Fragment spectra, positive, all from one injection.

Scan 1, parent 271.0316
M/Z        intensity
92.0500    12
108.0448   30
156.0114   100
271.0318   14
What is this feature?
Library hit: sulfamethizole; C9H10N4O2S2; [M+H]+; Cc1nnc(NS(=O)(=O)c2ccc(N)cc2)s1. Belongs to Benzenoids / Benzene and substituted derivatives. Elutes at 0.6 min.
Fragment ions: 271.0318 precursor | 156.0114 C6H6NO2S+ | 108.0448 C6H6NO+ | 92.0500 C6H6N+

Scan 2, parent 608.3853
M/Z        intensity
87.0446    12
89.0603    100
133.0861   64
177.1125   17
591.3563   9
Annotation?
Formula C26H54O14, ion [M+NH4]+. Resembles HO-PEG13-OH (OCCOCCOCCOCCOCCOCCOCCOCCOCCOCCOCCOCCOCCO) but not peak for peak; possibly an isomer. Elutes at 3.6 min.
Fragment ions: 177.1125 C8H17O4+ | 133.0861 C6H13O3+ | 89.0603 C4H9O2+ | 87.0446 C4H7O2+

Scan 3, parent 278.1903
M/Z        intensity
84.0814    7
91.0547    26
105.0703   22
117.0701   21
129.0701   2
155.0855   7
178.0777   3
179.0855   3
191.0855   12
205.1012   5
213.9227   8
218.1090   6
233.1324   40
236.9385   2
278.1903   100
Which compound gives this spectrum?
Composition C20H24N+; not identified further. Likely class: Dibenzocycloheptenes. Elutes at 4.3 min.
Fragment ions: 278.1903 precursor | 233.1324 C18H17+ (C2H7N lost) | 218.1090 C17H14+• | 205.1012 C16H13+ (C4H11N lost) | 191.0855 C15H11+ (C5H13N lost) | 179.0855 C14H11+ (C6H13N lost) | 155.0855 C12H11+ | 129.0701 C10H9+ | 117.0701 C9H9+ | 105.0703 C8H9+ | 91.0547 C7H7+ | 84.0814 C5H10N+

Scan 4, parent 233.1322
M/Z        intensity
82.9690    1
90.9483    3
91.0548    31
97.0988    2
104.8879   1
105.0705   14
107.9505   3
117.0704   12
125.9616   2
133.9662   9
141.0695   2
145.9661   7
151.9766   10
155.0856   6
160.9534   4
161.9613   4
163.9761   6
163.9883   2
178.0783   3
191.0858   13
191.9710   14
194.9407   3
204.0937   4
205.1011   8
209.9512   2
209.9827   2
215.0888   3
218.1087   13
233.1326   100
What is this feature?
Composition C18H17+; not identified further. Elutes at 4.3 min.
Fragment ions: 233.1326 precursor | 205.1011 C16H13+ (C2H4 lost) | 204.0937 C16H12+• | 191.0858 C15H11+ (C3H6 lost) | 155.0856 C12H11+ (C6H6 lost) | 141.0695 C11H9+ (C7H8 lost) | 117.0704 C9H9+ | 105.0705 C8H9+ | 91.0548 C7H7+
Ranked candidates: OCCC=C1c2ccccc2CCc2ccccc21 as [M+H-H2O]+, p=17% | C=CC=C1c2ccccc2CCc2ccccc21 as [M+H]+, p=5% | 1'-methylspiro[1,3-dihydroindene-2,2'-3H-indene]-1'-ol, CC1(O)c2ccccc2CC12Cc1ccccc1C2 as [M+H-H2O]+, p=5% | CC(O)C=C1c2ccccc2CCc2ccccc21 as [M+H-H2O]+ (in silico), p=4% | something else, p=69%

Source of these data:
Mass spectrometer: Q Exactive
Preparation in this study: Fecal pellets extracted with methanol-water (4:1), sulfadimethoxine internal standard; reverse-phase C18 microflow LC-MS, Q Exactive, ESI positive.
Run details: method: C18 reverse phase, ESI positive, Q Exactive, microflow; run type: pooled QC
Title: 09182020 Mouse diet study microflow
Keywords: feeding study, iron overload, iron deficiency, metals, iron
Accession: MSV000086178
